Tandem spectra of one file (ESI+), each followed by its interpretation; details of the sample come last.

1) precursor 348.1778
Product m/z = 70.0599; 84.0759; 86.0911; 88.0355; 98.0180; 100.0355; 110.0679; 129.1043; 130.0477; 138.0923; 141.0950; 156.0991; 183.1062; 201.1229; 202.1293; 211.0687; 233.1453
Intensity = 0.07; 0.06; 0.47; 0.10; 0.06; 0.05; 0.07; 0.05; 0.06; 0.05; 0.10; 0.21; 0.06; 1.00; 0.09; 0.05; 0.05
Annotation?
Likely formula C14H25N3O7 ([M+H]+, ion C14H26N3O7+). Likely class: Polypeptides. Eluted at 1.4 min.
Assigned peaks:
m/z 138.0923 C8H12NO+
m/z 201.1229 C9H17N2O3+
Possible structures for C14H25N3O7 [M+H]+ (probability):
Asp-Leu-Thr, CC(C)CC(NC(=O)C(N)CC(=O)O)C(=O)NC(C(=O)O)C(C)O 0.06
Asp-Ile-Thr, CCC(C)C(NC(=O)C(N)CC(=O)O)C(=O)NC(C(=O)O)C(C)O 0.06
other 0.88

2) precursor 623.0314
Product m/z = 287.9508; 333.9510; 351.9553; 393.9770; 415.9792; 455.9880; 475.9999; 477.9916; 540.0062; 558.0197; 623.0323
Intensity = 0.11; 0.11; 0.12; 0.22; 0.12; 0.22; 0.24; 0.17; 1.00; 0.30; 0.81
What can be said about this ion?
No confident match or formula. Eluted at 2.2 min.

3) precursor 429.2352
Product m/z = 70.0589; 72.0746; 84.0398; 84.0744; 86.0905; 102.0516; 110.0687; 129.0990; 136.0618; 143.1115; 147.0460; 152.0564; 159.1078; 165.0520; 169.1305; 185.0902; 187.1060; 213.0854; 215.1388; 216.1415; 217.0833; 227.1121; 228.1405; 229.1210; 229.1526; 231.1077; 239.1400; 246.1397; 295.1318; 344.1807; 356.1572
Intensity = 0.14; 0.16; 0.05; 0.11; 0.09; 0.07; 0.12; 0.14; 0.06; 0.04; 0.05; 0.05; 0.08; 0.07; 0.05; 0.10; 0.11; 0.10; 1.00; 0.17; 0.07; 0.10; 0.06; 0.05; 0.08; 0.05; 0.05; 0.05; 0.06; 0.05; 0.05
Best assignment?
Likely formula C19H32N4O7 ([M+H]+, ion C19H33N4O7+). Eluted at 2.9 min.
Assigned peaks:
m/z 152.0564 C4H10NO5+
m/z 215.1388 C10H19N2O3+
m/z 217.0833 C8H13N2O5+
m/z 227.1121 C8H19O7+
m/z 231.1077 C8H15N4O4+
m/z 239.1400 C12H19N2O3+
m/z 344.1807 C15H26N3O6+
Possible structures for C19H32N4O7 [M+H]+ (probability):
CC(C)C(N)C(=O)NC(CC(=O)O)C(=O)N1CCCC1C(=O)NC(C(=O)O)C(C)C (in silico) 0.18
CC(C)C(NC(=O)C1CCCN1C(=O)C(NC(=O)C(N)CC(=O)O)C(C)C)C(=O)O (in silico) 0.03
other 0.79

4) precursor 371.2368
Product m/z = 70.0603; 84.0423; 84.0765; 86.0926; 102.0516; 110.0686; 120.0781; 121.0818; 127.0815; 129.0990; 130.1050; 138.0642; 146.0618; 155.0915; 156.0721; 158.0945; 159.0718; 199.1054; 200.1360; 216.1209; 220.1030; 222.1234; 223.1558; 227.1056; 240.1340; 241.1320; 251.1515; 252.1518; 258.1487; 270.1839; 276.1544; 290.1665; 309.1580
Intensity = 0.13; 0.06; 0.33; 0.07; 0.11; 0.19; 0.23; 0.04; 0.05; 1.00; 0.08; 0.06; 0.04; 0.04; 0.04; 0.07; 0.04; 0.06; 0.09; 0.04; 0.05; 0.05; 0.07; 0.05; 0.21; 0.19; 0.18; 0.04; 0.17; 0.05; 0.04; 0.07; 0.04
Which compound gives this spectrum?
Not annotated. Eluted at 3.0 min.

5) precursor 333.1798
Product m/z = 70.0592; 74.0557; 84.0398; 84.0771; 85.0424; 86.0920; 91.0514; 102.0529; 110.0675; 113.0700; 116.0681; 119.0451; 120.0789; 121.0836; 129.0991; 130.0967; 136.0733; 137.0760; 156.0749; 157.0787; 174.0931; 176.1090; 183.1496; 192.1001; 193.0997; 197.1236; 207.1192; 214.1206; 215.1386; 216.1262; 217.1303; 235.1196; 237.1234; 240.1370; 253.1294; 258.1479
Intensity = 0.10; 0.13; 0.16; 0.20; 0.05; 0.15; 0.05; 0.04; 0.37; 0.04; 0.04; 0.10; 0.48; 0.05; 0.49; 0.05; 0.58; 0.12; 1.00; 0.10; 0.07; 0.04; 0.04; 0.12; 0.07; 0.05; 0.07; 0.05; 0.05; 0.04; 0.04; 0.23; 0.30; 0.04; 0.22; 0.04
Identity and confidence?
Ion formula C16H26N2NaO4+; adduct and structure open. This ion alone may not settle the call. Eluted at 3.3 min.
Assigned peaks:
m/z 113.0700 C5H9N2O+
m/z 119.0451 C3H7N2O3+
m/z 136.0733 C6H11NNaO+
m/z 183.1496 C10H19N2O+
m/z 192.1001 C9H15NNaO2+
m/z 214.1206 C12H17NNaO+
m/z 215.1386 C10H19N2O3+
m/z 217.1303 C11H18N2NaO+
m/z 237.1234 C12H17N2O3+

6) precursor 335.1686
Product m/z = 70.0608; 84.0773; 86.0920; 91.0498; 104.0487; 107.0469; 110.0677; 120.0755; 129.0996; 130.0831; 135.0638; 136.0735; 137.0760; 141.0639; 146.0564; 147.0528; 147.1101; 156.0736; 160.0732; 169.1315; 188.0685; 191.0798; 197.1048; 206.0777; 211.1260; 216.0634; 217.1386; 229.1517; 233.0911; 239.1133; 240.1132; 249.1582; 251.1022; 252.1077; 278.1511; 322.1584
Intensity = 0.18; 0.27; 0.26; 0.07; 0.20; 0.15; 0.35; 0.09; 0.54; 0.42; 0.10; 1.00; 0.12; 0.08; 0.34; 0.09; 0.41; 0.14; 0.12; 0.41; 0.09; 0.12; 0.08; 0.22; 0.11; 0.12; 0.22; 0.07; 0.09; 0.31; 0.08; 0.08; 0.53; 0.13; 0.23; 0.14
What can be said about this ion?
Unassigned. Eluted at 3.3 min.

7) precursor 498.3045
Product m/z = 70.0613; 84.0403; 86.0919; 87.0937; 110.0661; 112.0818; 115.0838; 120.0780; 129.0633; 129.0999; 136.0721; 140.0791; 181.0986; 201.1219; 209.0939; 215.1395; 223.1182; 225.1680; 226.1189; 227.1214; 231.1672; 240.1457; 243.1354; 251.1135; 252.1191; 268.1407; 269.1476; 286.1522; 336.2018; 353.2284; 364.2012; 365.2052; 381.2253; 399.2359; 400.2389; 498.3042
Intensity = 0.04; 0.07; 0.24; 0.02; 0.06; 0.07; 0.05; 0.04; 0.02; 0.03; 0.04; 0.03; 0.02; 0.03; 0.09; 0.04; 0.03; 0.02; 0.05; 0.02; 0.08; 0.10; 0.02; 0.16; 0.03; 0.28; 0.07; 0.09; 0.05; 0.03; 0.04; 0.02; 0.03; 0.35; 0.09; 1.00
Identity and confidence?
Likely formula C22H39N7O6 ([M+H]+, ion C22H40N7O6+). Eluted at 3.4 min.
Assigned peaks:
m/z 136.0721 C3H10N3O3+
m/z 209.0939 C13H11N3+•
m/z 215.1395 C10H19N2O3+
m/z 225.1680 C6H21N6O3+
m/z 226.1189 C10H16N3O3+
m/z 251.1135 C11H15N4O3+
m/z 268.1407 C11H18N5O3+
m/z 269.1476 C11H19N5O3+•
m/z 286.1522 C11H20N5O4+
m/z 336.2018 C16H26N5O3+
m/z 353.2284 C16H29N6O3+
m/z 399.2359 C17H31N6O5+
m/z 498.3042 precursor
Possible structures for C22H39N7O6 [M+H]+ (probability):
CC(C)CC(NC(=O)C(CCCNC(=N)N)NC(=O)C1CCC(=O)N1)C(=O)NC(C(=O)O)C(C)C (in silico) 0.12
CCC(C)C(NC(=O)C(CCCNC(=N)N)NC(=O)C1CCC(=O)N1)C(=O)NC(C(=O)O)C(C)C (in silico) 0.05
other 0.83

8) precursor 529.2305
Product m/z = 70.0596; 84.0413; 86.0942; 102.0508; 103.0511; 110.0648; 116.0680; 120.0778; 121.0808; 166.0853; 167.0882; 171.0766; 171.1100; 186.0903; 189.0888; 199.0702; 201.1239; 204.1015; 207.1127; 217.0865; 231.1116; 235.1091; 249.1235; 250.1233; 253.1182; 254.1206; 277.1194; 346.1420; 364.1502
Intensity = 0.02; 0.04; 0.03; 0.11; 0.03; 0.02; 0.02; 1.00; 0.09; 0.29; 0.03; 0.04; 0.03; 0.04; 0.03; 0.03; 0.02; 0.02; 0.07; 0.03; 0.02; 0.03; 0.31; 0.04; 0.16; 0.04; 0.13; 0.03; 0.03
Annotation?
Likely formula C26H32N4O8 ([M+H]+, ion C26H33N4O8+). Likely class: Polypeptides. Eluted at 3.7 min.
Assigned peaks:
m/z 207.1127 C11H15N2O2+
m/z 249.1235 C13H17N2O3+
m/z 250.1233 C17H16NO+
m/z 253.1182 C12H17N2O4+
m/z 277.1194 C14H17N2O4+
Possible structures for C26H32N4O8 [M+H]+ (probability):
NC(Cc1ccccc1)C(=O)NC(CCC(=O)O)C(=O)NC(CO)C(=O)NC(Cc1ccccc1)C(=O)O (in silico) 0.22
other 0.78

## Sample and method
Source: Homo sapiens
MS platform: maXis
Sample metadata: method: Bruker maXis Impact II, C18 reversed-phase LC-MS/MS; extract: ethyl acetate and methanol; material: sputum; clinical group: cystic fibrosis
Data set: Longitudinal CF Sputum Samples
Repository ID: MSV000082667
